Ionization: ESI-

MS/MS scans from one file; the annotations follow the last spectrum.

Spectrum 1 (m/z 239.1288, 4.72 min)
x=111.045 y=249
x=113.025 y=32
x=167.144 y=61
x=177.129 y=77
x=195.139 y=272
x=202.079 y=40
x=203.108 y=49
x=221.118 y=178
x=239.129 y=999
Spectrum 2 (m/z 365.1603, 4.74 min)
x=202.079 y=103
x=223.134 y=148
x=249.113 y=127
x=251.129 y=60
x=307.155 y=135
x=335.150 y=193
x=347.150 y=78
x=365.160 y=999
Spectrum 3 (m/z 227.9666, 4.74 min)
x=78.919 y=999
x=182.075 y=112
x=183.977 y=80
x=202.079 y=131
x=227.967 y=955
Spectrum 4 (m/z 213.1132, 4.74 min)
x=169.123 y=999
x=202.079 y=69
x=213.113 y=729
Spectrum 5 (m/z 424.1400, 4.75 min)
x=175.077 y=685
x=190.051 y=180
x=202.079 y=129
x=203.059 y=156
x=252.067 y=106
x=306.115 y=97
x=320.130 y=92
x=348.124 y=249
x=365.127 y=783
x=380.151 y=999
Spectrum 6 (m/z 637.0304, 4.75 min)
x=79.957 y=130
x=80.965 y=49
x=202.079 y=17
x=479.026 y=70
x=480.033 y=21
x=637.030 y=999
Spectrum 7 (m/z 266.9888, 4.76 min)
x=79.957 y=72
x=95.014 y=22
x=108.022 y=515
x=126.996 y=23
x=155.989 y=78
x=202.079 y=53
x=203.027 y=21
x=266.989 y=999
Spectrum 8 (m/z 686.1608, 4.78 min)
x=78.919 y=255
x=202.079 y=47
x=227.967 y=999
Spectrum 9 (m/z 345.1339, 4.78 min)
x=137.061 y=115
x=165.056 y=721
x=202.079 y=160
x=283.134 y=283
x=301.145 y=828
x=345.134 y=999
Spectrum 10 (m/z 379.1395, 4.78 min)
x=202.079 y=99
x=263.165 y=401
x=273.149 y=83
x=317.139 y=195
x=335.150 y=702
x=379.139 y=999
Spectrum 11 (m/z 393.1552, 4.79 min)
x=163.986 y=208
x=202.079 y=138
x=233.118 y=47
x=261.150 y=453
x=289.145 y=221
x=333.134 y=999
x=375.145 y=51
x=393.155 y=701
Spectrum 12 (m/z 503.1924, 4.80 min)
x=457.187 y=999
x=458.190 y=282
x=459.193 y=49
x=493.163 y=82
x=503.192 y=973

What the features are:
1 (239.1288): Ion C13H19O4-, likely [M-H]- of C13H20O4; structure open.
Possible structures for C13H20O4 [M-H]- (probability): CC1=C(CCCCCCCC(=O)O)COC1=O (in silico) 16% | 8-(2-hydroxy-3-oxocyclopenten-1-yl)octanoic acid, O=C(O)CCCCCCCC1=C(O)C(=O)CC1 5% | none of these 79%
Assigned peaks: m/z 111.045 C6H7O2- loss of C7H12O2 | m/z 113.025 C5H5O3- loss of C8H14O | m/z 167.144 C11H19O- loss of C2O3 | m/z 177.129 C12H17O- loss of CH2O3 | m/z 195.139 C12H19O2- loss of CO2 | m/z 203.108 C13H15O2- loss of 2 H2O | m/z 221.118 C13H17O3- loss of H2O | m/z 239.129 precursor
2 (365.1603): Ion formula C19H25O7-; adduct and structure open.
Assigned peaks: m/z 223.134 C13H19O3- loss of C6H6O4 | m/z 249.113 C14H17O4- loss of C5H8O3 | m/z 251.129 C14H19O4- loss of C5H6O3 | m/z 307.155 C17H23O5- loss of C2H2O2 | m/z 335.150 C18H23O6- loss of CH2O | m/z 347.150 C19H23O6- loss of H2O | m/z 365.160 precursor
3 (227.9666): Ion C8H7BrNO2-, likely [M-H]- of C8H8BrNO2; structure open.
Assigned peaks: m/z 78.919 Br- loss of C8H7NO2 | m/z 183.977 C7H7BrN- loss of CO2 | m/z 227.967 precursor
4 (213.1132): Ion C11H17O4-, likely [M-H]- of C11H18O4; structure open.
Assigned peaks: m/z 169.123 C10H17O2- loss of CO2 | m/z 213.113 precursor
5 (424.1400): Ion C23H22NO7-, likely [M-H]- of C23H23NO7; structure open.
Assigned peaks: m/z 175.077 C11H11O2- | m/z 190.051 C10H8NO3- | m/z 203.059 C11H9NO3-• | m/z 252.067 C15H10NO3- loss of C8H12O4 | m/z 306.115 C19H16NO3- loss of C4H6O4 | m/z 320.130 C20H18NO3- loss of C3H4O4 | m/z 348.124 C21H18NO4- loss of C2H4O3 | m/z 365.127 C21H19NO5-• | m/z 380.151 C22H22NO5- loss of CO2
6 (637.0304): Unassigned.
7 (266.9888): Ion C12H8ClO3S-, likely [M-H]- of C12H9ClO3S; structure open.
Possible structures for C12H9ClO3S [M-H]- (probability): 4-(4-chlorophenyl)sulfonylphenol, O=S(=O)(c1ccc(O)cc1)c1ccc(Cl)cc1 18% | 2-(4-chlorophenyl)sulfonylphenol, O=S(=O)(c1ccc(Cl)cc1)c1ccccc1O (in silico) 3% | none of these 79%
Assigned peaks: m/z 95.014 C5H3O2- loss of C7H5ClOS | m/z 108.022 C6H4O2-• | m/z 126.996 C6H4ClO- loss of C6H4O2S | m/z 155.989 C6H4O3S-• | m/z 203.027 C12H8ClO- loss of O2S | m/z 266.989 precursor
8 (686.1608): Unassigned.
9 (345.1339): Ion C19H21O6-, likely [M-H]- of C19H22O6; structure open.
Assigned peaks: m/z 137.061 C8H9O2- | m/z 165.056 C9H9O3- loss of C10H12O3 | m/z 283.134 C18H19O3- loss of CH2O3 | m/z 301.145 C18H21O4- loss of CO2 | m/z 345.134 precursor
10 (379.1395): Ion formula C19H23O8-; adduct and structure open.
Assigned peaks: m/z 263.165 C16H23O3- loss of C3O5 | m/z 273.149 C17H21O3- loss of C2H2O5 | m/z 317.139 C18H21O5- loss of CH2O3 | m/z 335.150 C18H23O6- loss of CO2 | m/z 379.139 precursor
11 (393.1552): Ion formula C20H25O8-; adduct and structure open.
Assigned peaks: m/z 233.118 C14H17O3- loss of C6H8O5 | m/z 261.150 C16H21O3- loss of C4H4O5 | m/z 289.145 C17H21O4- loss of C3H4O4 | m/z 333.134 C18H21O6- loss of C2H4O2 | m/z 375.145 C20H23O7- loss of H2O | m/z 393.155 precursor
12 (503.1924): Ion formula C26H31O10-; adduct and structure open.
Assigned peaks: m/z 457.187 C25H29O8- loss of CH2O2 | m/z 503.192 precursor
